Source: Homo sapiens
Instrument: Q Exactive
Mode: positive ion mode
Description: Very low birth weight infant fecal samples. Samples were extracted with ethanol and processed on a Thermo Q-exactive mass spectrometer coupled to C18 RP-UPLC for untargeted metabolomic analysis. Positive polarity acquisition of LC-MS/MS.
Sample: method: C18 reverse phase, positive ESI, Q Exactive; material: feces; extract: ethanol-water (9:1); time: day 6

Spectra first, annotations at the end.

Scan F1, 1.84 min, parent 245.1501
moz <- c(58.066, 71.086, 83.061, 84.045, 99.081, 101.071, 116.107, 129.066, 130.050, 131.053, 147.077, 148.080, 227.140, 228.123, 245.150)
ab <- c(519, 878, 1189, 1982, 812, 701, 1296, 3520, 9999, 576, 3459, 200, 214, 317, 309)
ion <- c(NA, "C5H11+", "C4H7N2+", "C4H6NO+", "C6H11O+", "C4H9N2O+", "C6H14NO+", "C5H9N2O2+", "C5H8NO3+", NA, "C5H11N2O3+", NA, "C11H19N2O3+", "C11H18NO4+", "C11H21N2O4+ (precursor)")
Scan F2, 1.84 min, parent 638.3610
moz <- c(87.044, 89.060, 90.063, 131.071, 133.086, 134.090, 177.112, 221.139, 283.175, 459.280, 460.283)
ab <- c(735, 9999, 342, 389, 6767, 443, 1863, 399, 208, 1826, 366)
ion <- c("C4H7O2+", "C4H9O2+", NA, NA, "C6H13O3+", NA, "C8H17O4+", NA, NA, "C20H43O11+", NA)
Scan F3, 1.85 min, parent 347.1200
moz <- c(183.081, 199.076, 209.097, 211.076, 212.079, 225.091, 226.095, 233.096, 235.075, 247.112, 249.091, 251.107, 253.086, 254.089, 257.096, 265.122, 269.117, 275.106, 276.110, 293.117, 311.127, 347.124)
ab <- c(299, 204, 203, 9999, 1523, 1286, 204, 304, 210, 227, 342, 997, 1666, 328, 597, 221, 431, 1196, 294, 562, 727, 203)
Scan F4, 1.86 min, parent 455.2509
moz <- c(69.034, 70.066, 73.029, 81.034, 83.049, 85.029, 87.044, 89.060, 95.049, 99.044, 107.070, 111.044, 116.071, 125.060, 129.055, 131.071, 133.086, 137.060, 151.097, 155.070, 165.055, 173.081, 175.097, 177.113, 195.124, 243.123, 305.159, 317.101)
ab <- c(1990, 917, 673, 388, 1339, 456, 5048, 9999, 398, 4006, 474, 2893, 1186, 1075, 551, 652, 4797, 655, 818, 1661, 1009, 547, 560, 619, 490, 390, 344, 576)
ion <- c("C4H5O+", NA, "C3H5O2+", NA, "C5H7O+", "C4H5O2+", "C4H7O2+", "C4H9O2+", NA, "C5H7O2+", "C4H11O3+", "C6H7O2+", NA, "C7H9O2+", "C6H9O3+", "C6H11O3+", "C6H13O3+", "C8H9O2+", "C6H15O4+", "C8H11O3+", "C9H9O3+", "C8H13O4+", "C8H15O4+", "C8H17O4+", "C8H19O5+", NA, NA, NA)
Scan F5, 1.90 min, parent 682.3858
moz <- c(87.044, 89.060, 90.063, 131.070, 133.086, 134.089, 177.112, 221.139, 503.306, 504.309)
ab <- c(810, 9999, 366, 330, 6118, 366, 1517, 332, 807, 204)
ion <- c("C4H7O2+", "C4H9O2+", NA, NA, "C6H13O3+", NA, "C8H17O4+", NA, "C22H47O12+", NA)
Scan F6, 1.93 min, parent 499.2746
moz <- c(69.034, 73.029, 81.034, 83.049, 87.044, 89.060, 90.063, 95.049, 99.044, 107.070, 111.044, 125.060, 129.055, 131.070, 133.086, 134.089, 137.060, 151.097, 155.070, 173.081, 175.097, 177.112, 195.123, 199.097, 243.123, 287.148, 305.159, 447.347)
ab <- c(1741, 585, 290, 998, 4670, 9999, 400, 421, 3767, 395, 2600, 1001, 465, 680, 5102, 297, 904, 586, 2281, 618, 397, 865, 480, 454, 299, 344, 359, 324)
ion <- c("C4H5O+", "C3H5O2+", NA, "C5H7O+", "C4H7O2+", "C4H9O2+", NA, "C6H7O+", "C5H7O2+", NA, "C6H7O2+", "C7H9O2+", "C6H9O3+", "C6H11O3+", "C6H13O3+", NA, "C8H9O2+", "C6H15O4+", "C8H11O3+", "C8H13O4+", NA, "C8H17O4+", "C8H19O5+", "C10H15O4+", NA, NA, NA, NA)
Scan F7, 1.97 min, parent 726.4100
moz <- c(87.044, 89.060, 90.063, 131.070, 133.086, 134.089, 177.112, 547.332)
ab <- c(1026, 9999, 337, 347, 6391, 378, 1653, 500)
ion <- c("C4H7O2+", "C4H9O2+", NA, NA, "C6H13O3+", NA, "C8H17O4+", "C24H51O13+")
Scan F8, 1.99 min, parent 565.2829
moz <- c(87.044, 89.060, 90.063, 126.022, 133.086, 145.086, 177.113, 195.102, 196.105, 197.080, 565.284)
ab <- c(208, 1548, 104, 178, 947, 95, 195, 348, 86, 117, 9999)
ion <- c("C4H7O2+", "C4H9O2+", NA, NA, "C6H13O3+", "C7H13O3+", "C8H17O4+", "C11H15O3+", NA, "C10H13O4+", "C24H46NaO13+ (precursor)")
Scan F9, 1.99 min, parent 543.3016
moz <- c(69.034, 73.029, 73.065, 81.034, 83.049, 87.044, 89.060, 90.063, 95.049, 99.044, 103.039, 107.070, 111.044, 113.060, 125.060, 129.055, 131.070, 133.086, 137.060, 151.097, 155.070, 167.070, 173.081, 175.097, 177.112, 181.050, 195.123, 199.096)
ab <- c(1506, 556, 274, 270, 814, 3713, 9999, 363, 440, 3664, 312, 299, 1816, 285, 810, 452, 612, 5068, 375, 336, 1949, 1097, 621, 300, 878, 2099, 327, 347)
ion <- c("C4H5O+", "C3H5O2+", NA, NA, "C5H7O+", "C4H7O2+", "C4H9O2+", NA, "C6H7O+", "C5H7O2+", NA, NA, "C6H7O2+", NA, "C7H9O2+", "C6H9O3+", "C6H11O3+", "C6H13O3+", NA, NA, "C8H11O3+", "C9H11O3+", "C8H13O4+", NA, "C8H17O4+", "C9H9O4+", NA, NA)
Scan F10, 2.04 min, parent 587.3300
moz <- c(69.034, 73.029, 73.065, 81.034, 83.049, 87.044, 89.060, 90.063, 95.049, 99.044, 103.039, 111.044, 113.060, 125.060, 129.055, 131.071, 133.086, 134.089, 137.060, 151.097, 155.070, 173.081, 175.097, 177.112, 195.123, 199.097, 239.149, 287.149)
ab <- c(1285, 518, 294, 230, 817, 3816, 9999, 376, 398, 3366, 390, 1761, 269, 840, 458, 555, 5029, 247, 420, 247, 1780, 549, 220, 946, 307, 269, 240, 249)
ion <- c("C4H5O+", "C3H5O2+", NA, NA, "C5H7O+", "C4H7O2+", "C4H9O2+", NA, NA, "C5H7O2+", NA, "C6H7O2+", NA, "C7H9O2+", "C6H9O3+", "C6H11O3+", "C6H13O3+", NA, "C8H9O2+", NA, "C8H11O3+", "C8H13O4+", NA, "C8H17O4+", NA, NA, NA, NA)
Scan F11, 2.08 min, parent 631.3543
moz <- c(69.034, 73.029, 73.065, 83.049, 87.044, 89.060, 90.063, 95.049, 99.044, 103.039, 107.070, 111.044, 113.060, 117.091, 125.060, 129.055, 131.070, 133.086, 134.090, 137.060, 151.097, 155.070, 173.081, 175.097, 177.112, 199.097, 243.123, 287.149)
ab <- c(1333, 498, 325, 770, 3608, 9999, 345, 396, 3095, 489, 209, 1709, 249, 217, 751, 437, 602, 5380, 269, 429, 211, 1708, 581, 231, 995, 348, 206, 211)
ion <- c("C4H5O+", "C3H5O2+", NA, "C5H7O+", "C4H7O2+", "C4H9O2+", NA, NA, "C5H7O2+", "C4H7O3+", NA, "C6H7O2+", NA, NA, "C7H9O2+", "C6H9O3+", "C6H11O3+", "C6H13O3+", NA, "C8H9O2+", NA, "C8H11O3+", "C8H13O4+", NA, "C8H17O4+", NA, NA, NA)
Scan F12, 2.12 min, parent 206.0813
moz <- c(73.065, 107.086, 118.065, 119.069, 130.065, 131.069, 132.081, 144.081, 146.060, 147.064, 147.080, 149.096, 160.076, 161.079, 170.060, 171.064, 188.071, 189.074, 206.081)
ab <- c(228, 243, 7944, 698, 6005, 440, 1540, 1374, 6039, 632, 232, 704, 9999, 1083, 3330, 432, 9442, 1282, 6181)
ion <- c(NA, NA, "C8H8N+", NA, "C9H8N+ indolylmethyl (quinolinium)", NA, "C9H10N+", "C10H10N+", "C9H8NO+", NA, NA, NA, "C10H10NO+", NA, "C11H8NO+", NA, "C11H10NO2+", NA, "C11H12NO3+ (precursor)")
Scan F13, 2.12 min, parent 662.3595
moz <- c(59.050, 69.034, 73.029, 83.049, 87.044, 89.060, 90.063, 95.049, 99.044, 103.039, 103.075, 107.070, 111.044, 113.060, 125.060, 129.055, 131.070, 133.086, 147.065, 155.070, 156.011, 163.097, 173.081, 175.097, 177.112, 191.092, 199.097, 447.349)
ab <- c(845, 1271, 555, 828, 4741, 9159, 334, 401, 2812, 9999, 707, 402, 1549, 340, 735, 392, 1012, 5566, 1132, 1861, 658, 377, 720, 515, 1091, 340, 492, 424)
ion <- c("C3H7O+", "C4H5O+", "C3H5O2+", "C5H7O+", "C4H7O2+", "C4H9O2+", NA, "C6H7O+", "C5H7O2+", "C4H7O3+", "C5H11O2+", "C4H11O3+", "C6H7O2+", NA, "C7H9O2+", NA, "C6H11O3+", "C6H13O3+", "C6H11O4+", "C8H11O3+", NA, NA, "C8H13O4+", "C8H15O4+", "C8H17O4+", NA, "C10H15O4+", NA)
Scan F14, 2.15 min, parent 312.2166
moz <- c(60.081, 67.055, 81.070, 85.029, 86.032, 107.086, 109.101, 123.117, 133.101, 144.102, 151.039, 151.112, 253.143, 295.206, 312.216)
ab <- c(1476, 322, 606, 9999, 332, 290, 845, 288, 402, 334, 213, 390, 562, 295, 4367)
ion <- c("C3H10N+", NA, "C6H9+", "C4H5O2+", NA, NA, "C8H13+", NA, "C10H13+", NA, NA, NA, "C14H21O4+", NA, "C17H30NO4+ (precursor)")
Scan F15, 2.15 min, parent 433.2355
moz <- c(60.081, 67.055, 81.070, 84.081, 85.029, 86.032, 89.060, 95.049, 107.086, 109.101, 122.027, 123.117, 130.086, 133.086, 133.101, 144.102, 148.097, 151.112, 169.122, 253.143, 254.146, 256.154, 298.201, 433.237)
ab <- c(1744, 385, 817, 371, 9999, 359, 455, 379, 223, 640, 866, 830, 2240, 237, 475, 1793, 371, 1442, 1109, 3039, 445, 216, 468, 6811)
ion <- c("C3H10N+", NA, "C6H9+", NA, "C4H5O2+", NA, "C4H9O2+", NA, NA, "C8H13+", "C3H8NO2S+", "C9H15+", "C6H12NO2+", NA, "C10H13+", "C7H14NO2+", NA, "C10H15O+", "C10H17O2+", "C14H21O4+", NA, NA, "C16H28NO4+", "C20H37N2O6S+ (precursor)")
Scan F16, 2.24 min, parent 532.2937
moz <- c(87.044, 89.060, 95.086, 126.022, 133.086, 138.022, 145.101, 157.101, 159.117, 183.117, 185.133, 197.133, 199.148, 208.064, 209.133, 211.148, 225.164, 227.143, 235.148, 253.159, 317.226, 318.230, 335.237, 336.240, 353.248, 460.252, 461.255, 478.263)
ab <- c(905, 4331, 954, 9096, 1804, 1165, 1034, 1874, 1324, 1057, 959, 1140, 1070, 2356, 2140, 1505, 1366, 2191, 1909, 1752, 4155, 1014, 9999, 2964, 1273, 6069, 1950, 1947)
ion <- c("C4H7O2+", "C4H9O2+", "C7H11+", "C2H8NO3S+", "C6H13O3+", "C3H8NO3S+", "C11H13+", "C12H13+", "C12H15+", "C14H15+", "C14H17+", "C15H17+", "C15H19+", "C7H14NO4S+", "C16H17+", "C16H19+", "C17H21+", "C16H19O+", "C18H19+", "C18H21O+", "C24H29+", NA, "C24H31O+", NA, "C24H33O2+", "C26H38NO4S+", NA, "C26H40NO5S+")
Scan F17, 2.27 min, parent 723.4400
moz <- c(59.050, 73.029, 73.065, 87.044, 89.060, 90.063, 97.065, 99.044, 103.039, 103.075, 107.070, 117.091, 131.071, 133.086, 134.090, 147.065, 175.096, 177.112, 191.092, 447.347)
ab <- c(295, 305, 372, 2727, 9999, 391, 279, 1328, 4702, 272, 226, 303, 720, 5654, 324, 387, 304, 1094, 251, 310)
ion <- c(NA, NA, NA, "C4H7O2+", "C4H9O2+", NA, NA, "C5H7O2+", "C4H7O3+", NA, NA, NA, "C6H11O3+", "C6H13O3+", NA, NA, NA, "C8H17O4+", NA, NA)
Scan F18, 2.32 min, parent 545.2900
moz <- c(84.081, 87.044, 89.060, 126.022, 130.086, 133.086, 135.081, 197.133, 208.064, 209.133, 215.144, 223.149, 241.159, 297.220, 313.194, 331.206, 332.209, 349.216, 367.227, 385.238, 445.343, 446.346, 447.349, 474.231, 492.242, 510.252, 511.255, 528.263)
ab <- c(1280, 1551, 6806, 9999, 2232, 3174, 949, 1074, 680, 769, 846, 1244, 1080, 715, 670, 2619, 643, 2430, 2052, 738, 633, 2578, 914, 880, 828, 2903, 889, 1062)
ion <- c("C5H10N+", "C4H7O2+", "C4H9O2+", "C2H8NO3S+", "C6H12NO2+", "C6H13O3+", "C9H11O+", "C15H17+", "C7H14NO4S+", NA, "C15H19O+", NA, "C17H21O+", "C21H29O+", "C16H29N2O2S+", NA, NA, NA, NA, NA, NA, NA, NA, "C26H36NO5S+", "C26H38NO6S+", "C26H40NO7S+", NA, "C26H42NO8S+")
Scan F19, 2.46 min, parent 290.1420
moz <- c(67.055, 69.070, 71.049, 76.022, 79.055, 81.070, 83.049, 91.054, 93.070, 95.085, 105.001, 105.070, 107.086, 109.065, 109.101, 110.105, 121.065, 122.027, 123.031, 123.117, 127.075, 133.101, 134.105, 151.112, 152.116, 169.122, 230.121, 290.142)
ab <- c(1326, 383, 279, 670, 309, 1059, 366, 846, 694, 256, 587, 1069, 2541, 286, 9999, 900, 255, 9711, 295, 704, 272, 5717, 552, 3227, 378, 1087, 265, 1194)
ion <- c("C5H7+", NA, NA, "C2H6NS+", NA, "C6H9+", NA, "C7H7+", "C7H9+", NA, "C3H5O2S+", "C8H9+", "C8H11+", NA, "C8H13+", NA, NA, "C3H8NO2S+", NA, "C9H15+", NA, "C10H13+", NA, "C10H15O+", NA, "C10H17O2+", NA, "C13H24NO4S+ (precursor)")
Scan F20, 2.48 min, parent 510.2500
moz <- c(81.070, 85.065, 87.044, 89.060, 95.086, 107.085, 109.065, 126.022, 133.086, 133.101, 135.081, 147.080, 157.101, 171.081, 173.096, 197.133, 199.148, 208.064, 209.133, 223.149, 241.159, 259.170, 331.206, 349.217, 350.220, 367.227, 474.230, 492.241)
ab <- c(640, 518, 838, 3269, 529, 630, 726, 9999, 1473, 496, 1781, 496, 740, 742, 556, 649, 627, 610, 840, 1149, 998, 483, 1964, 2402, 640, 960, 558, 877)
ion <- c("C6H9+", "C5H9O+", "C4H7O2+", NA, "C7H11+", "C8H11+", "C7H9O+", "C2H8NO3S+", NA, "C10H13+", "C9H11O+", "C10H11O+", "C12H13+", "C12H11O+", "C12H13O+", "C15H17+", "C15H19+", "C7H14NO4S+", "C16H17+", "C17H19+", "C17H21O+", "C17H23O2+", "C24H27O+", "C24H29O2+", NA, "C24H31O3+", "C26H36NO5S+", "C26H38NO6S+")

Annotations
F1 (245.1501): Level 2: C11H20N2O4 | [M+H]+ | CCCCCC(=O)NC(CCC(N)=O)C(=O)O Regioisomers cannot be ruled out by MS2.
F2 (638.3610): C26H56NO16+; most likely C26H52O16 as [M+NH4]+. No structure assigned. Class: Organooxygen compounds.
Ranked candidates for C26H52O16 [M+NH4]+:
  OCCOCCOCCOCCOCCOCCOCCOCCOCCOCCOC1OC(CO)C(O)C(O)C1O (in silico) 18%
  OCCOCCOCCOCCOCCOCCOCCOCCOCCOCCOCC1OC(O)C(O)C(O)C1O 4%
  not listed 78%
F3 (347.1200): No annotation.
F4 (455.2509): Composition C20H39O11+; not identified further.
F5 (682.3858): C28H60NO17+; most likely C28H56O17 as [M+NH4]+. No structure assigned. Class: Organooxygen compounds.
Ranked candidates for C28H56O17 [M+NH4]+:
  OCCOCCOCCOCCOCCOCCOCCOCCOCCOCCOCCOC1OC(CO)C(O)C(O)C1O (in silico) 16%
  not listed 84%
F6 (499.2746): C22H43O12+; most likely C22H42O12 as [M+H]+. No structure assigned.
Ranked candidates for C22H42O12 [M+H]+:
  OCCOCCOCCOCCOC1COC2C(OCCOCCOCCOCCO)COC12 43%
  O=C(CCCCC(=O)OCCOCCOCCOCCO)OCCOCCOCCOCCO 11%
  not listed 46%
F7 (726.4100): C30H64NO18+; most likely C30H60O18 as [M+NH4]+. No structure assigned.
Ranked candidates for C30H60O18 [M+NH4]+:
  OCCOCCOCCOCCOCCOCCOCCOCCOCCOCCOCCOCCOC1OC(CO)C(O)C(O)C1O (in silico) 18%
  not listed 82%
F8 (565.2829): C24H46NaO13+; most likely C24H46O13 as [M+Na]+. No structure assigned. Another ion of the same compound would help confirm this.
F9 (543.3016): Composition C24H47O13+; not identified further.
F10 (587.3300): Composition C26H51O14+; not identified further.
F11 (631.3543): Composition C28H55O15+; not identified further.
F12 (206.0813): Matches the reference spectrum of Indolelactic acid. Formula C11H11NO3, ion [M+H]+, structure O=C(O)C(O)Cc1c[nH]c2ccccc12.
F13 (662.3595): C28H56NO16+; most likely C28H52O16 as [M+NH4]+. No structure assigned.
F14 (312.2166): acylcarnitine; CAR 10:2; C17H29NO4; [M+H]+. Double-bond position and branching are not determined.
F15 (433.2355): C20H37N2O6S+; most likely C20H36N2O6S as [M+H]+. No structure assigned.
Ranked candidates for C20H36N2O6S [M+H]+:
  CCCCCC=CC(CC(=O)OC(CC(=O)[O-])C[N+](C)(C)C)SCC(N)C(=O)O (in silico) 14%
  CCCCCC=CC(CC(=O)OC(CCC(=O)[O-])[N+](C)(C)C)SCC(N)C(=O)O (in silico) 3%
  not listed 83%
F16 (532.2937): C26H46NO8S+; most likely C26H45NO8S as [M+H]+. No structure assigned. Class: Steroids and steroid derivatives.
F17 (723.4400): HO-PEG16-OH, OCCOCCOCCOCCOCCOCCOCCOCCOCCOCCOCCOCCOCCOCCOCCOCCO; C32H66O17, [M+H]+. No standard was run. Class: Organooxygen compounds.
Ranked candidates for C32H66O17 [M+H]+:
  HO-PEG16-OH, OCCOCCOCCOCCOCCOCCOCCOCCOCCOCCOCCOCCOCCOCCOCCOCCO 91%
  not listed 9%
F18 (545.2900): C26H45N2O8S+; most likely C26H41NO8S as [M+NH4]+. No structure assigned.
Ranked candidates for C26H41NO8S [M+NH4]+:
  CC(CCC(=O)NCCS(=O)(=O)O)C1CCC2C3C(=O)CC4CC(O)CC(=O)C4(C)C3CC(O)C12C (in silico) 7%
  CC(CCC(=O)NCCS(=O)(=O)O)C1CCC2C3C(=O)CC4CC(=O)C(O)CC4(C)C3CC(O)C12C (in silico) 4%
  not listed 89%
F19 (290.1420): C13H24NO4S+; most likely C13H23NO4S as [M+H]+. No structure assigned. Class: Carboxylic acids and derivatives.
F20 (510.2500): Formula C26H39NO7S ([M+H]+), rings plus double bonds: 8. No structure assigned.
